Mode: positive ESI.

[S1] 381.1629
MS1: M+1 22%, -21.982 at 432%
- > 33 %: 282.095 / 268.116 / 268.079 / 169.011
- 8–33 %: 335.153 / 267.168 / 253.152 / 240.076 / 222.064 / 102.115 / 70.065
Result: No confident match or formula. Observed at 97 s. Energy setting: 50.

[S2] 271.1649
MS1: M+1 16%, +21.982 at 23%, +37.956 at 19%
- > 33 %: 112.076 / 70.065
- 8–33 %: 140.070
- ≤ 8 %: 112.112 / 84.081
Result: Likely formula C13H22N2O4 ([M+H]+, ion C13H23N2O4+). Class: Carboxylic acids and derivatives. Estimated probability 0.99. Observed at 98 s. Energy setting: 50.
Peaks:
- 140.070 C7H10NO2+ (C6H13NO2 lost)
- 112.112 C7H14N+ (C6H9NO4 lost)
- 112.076 C6H10NO+ (C7H13NO3 lost)
- 84.081 C5H10N+ (C8H13NO4 lost)
- 70.065 C4H8N+

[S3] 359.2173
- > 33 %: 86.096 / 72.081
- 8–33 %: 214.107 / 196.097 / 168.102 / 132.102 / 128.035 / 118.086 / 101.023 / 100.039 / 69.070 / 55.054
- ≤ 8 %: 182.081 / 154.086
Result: Likely formula C17H30N2O6 ([M+H]+, ion C17H31N2O6+). Class: Carboxylic acids and derivatives. Estimated probability 0.98. Observed at 99 s. Energy setting: 50.
Peaks:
- 214.107 C10H16NO4+ (C7H15NO2 lost)
- 196.097 C10H14NO3+ (C7H17NO3 lost)
- 182.081 C9H12NO3+ (C8H19NO3 lost)
- 168.102 C9H14NO2+ (C8H17NO4 lost)
- 154.086 C8H12NO2+
- 132.102 C6H14NO2+
- 128.035 C5H6NO3+
- 118.086 C5H12NO2+
- 101.023 C4H5O3+
- 100.039 C4H6NO2+
- 86.096 C5H12N+
- 72.081 C4H10N+
- 69.070 C5H9+
- 55.054 C4H7+

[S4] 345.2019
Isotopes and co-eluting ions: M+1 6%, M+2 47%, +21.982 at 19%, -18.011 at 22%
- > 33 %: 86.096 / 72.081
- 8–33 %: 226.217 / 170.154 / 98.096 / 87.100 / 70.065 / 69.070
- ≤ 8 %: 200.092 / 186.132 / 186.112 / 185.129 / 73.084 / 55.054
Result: Likely formula C16H28N2O6 ([M+H]+, ion C16H29N2O6+). Class: Carboxylic acids and derivatives. Estimated probability 0.97. Observed at 101 s. Energy setting: 50.
Peaks:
- 226.217 C14H28NO+ (C2HNO5 lost)
- 200.092 C9H14NO4+ (C7H15NO2 lost)
- 186.112 C9H16NO3+ (C7H13NO3 lost)
- 185.129 C9H17N2O2+ (C7H12O4 lost)
- 170.154 C10H20NO+ (C6H9NO5 lost)
- 98.096 C6H12N+
- 86.096 C5H12N+
- 72.081 C4H10N+
- 70.065 C4H8N+
- 69.070 C5H9+
- 55.054 C4H7+

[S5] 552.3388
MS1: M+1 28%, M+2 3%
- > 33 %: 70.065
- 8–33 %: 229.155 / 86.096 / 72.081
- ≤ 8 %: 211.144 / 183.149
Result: The ion is C27H46N5O7+. Estimated probability 0.91. Observed at 101 s. Energy setting: 50.
Peaks:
- 229.155 C11H21N2O3+
- 211.144 C11H19N2O2+
- 183.149 C10H19N2O+
- 86.096 C5H12N+
- 72.081 C4H10N+
- 70.065 C4H8N+

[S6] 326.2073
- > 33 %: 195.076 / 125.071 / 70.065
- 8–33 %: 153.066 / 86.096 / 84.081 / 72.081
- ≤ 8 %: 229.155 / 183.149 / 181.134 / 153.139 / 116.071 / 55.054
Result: Likely formula C16H27N3O4 ([M+H]+, ion C16H28N3O4+). Estimated probability 0.99. Observed at 101 s. Energy setting: 50.
Peaks:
- 229.155 C11H21N2O3+ (C5H7NO lost)
- 195.076 C9H11N2O3+ (C7H17NO lost)
- 183.149 C10H19N2O+ (C6H9NO3 lost)
- 153.139 C9H17N2+ (C7H11NO4 lost)
- 153.066 C7H9N2O2+ (C9H19NO2 lost)
- 125.071 C6H9N2O+
- 86.096 C5H12N+
- 84.081 C5H10N+
- 72.081 C4H10N+
- 70.065 C4H8N+

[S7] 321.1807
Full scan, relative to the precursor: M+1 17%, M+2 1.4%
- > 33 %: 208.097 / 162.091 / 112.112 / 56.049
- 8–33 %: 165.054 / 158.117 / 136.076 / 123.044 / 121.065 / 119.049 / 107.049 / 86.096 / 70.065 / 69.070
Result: Likely formula C17H24N2O4 ([M+H]+, ion C17H25N2O4+). Class: Carboxylic acids and derivatives. Estimated probability 0.86. Observed at 101 s. Energy setting: 50.
Peaks:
- 208.097 C11H14NO3+ (C6H11NO lost)
- 165.054 C9H9O3+ (C8H16N2O lost)
- 162.091 C10H12NO+ (C7H13NO3 lost)
- 158.117 C8H16NO2+ (C9H9NO2 lost)
- 136.076 C8H10NO+ (C9H15NO3 lost)
- 123.044 C7H7O2+ (C10H18N2O2 lost)
- 121.065 C8H9O+
- 119.049 C8H7O+
- 112.112 C7H14N+
- 107.049 C7H7O+
- 86.096 C5H12N+
- 70.065 C4H8N+
- 69.070 C5H9+
- 56.049 C3H6N+

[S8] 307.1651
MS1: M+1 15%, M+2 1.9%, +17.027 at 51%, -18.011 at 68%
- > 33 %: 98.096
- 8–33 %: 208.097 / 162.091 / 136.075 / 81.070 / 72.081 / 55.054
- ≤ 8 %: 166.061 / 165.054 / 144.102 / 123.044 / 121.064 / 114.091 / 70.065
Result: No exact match. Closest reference: Val-Tyr, CC(C)C(N)C(=O)NC(Cc1ccc(O)cc1)C(=O)O ([M+H]+ 281.1496), shifted by +26.0157 (+C2H2). Likely C16H22N2O4, observed as [M+H]+. The link is tentative. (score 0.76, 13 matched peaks). Observed at 102 s. Energy setting: 50.
Peaks:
- 208.097 C11H14NO3+ (C5H9NO lost)
- 165.054 C9H9O3+ (C7H14N2O lost)
- 162.091 C10H12NO+ (C6H11NO3 lost)
- 136.075 C8H10NO+ (C8H13NO3 lost)
- 123.044 C7H7O2+ (C9H16N2O2 lost)
- 121.064 C8H9O+ (C8H14N2O3 lost)
- 98.096 C6H12N+
- 81.070 C6H9+
- 72.081 C4H10N+
- 55.054 C4H7+

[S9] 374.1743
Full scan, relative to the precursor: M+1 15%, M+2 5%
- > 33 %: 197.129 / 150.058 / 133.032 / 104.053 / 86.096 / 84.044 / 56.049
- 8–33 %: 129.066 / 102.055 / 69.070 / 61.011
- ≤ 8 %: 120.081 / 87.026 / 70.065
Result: The ion is C16H28N3O5S+. Estimated probability 0.97. Observed at 102 s. Energy setting: 50.
Peaks:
- 197.129 C10H17N2O2+ (C6H11NO3S lost)
- 150.058 C5H12NO2S+
- 133.032 C5H9O2S+
- 129.066 C5H9N2O2+
- 120.081 C8H10N+
- 104.053 C4H10NS+
- 102.055 C4H8NO2+
- 87.026 C4H7S+
- 86.096 C5H12N+
- 84.044 C4H6NO+
- 70.065 C4H8N+
- 69.070 C5H9+
- 61.011 C2H5S+
- 56.049 C3H6N+

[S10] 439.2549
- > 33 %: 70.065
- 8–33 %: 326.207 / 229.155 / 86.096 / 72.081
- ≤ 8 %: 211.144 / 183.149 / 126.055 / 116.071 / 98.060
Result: Likely formula C21H34N4O6 ([M+H]+, ion C21H35N4O6+). Estimated probability 0.99. Observed at 102 s. Energy setting: 50.
Peaks:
- 326.207 C16H28N3O4+ (C5H7NO2 lost)
- 229.155 C11H21N2O3+
- 183.149 C10H19N2O+
- 98.060 C5H8NO+
- 86.096 C5H12N+
- 72.081 C4H10N+
- 70.065 C4H8N+

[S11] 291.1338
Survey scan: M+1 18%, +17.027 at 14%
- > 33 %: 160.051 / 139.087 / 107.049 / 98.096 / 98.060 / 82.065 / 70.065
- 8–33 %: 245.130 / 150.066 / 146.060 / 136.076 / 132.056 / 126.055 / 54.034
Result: Likely formula C15H18N2O4 ([M+H]+, ion C15H19N2O4+). Estimated probability 0.83. Observed at 102 s. Energy setting: 50.
Peaks:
- 150.066 C9H10O2+•
- 146.060 C9H8NO+ (C6H11NO3 lost)
- 139.087 C7H11N2O+ (C8H8O3 lost)
- 136.076 C8H10NO+ (C7H9NO3 lost)
- 132.056 C9H8O+•
- 126.055 C6H8NO2+ (C9H11NO2 lost)
- 107.049 C7H7O+ (C8H12N2O3 lost)
- 98.096 C6H12N+ (C9H7NO4 lost)
- 98.060 C5H8NO+ (C10H11NO3 lost)
- 82.065 C5H8N+
- 70.065 C4H8N+
- 54.034 C3H4N+

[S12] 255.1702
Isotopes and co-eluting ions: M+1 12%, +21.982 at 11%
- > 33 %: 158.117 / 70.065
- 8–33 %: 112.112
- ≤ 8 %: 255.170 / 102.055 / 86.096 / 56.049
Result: Likely formula C13H22N2O3 ([M+H]+, ion C13H23N2O3+). Class: Carboxylic acids and derivatives. Estimated probability 0.77. Observed at 103 s. Energy setting: 50.
Peaks:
- 255.170 C13H23N2O3+ (precursor)
- 158.117 C8H16NO2+ (C5H7NO lost)
- 112.112 C7H14N+ (C6H9NO3 lost)
- 102.055 C4H8NO2+ (C9H15NO lost)
- 86.096 C5H12N+ (C8H11NO3 lost)
- 70.065 C4H8N+ (C9H15NO3 lost)
- 56.049 C3H6N+ (C10H17NO3 lost)

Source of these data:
MS platform: Thermo Orbitrap Exploris 240
Run type: pooled QC
Sample metadata: material: Bacterial cells
Dataset: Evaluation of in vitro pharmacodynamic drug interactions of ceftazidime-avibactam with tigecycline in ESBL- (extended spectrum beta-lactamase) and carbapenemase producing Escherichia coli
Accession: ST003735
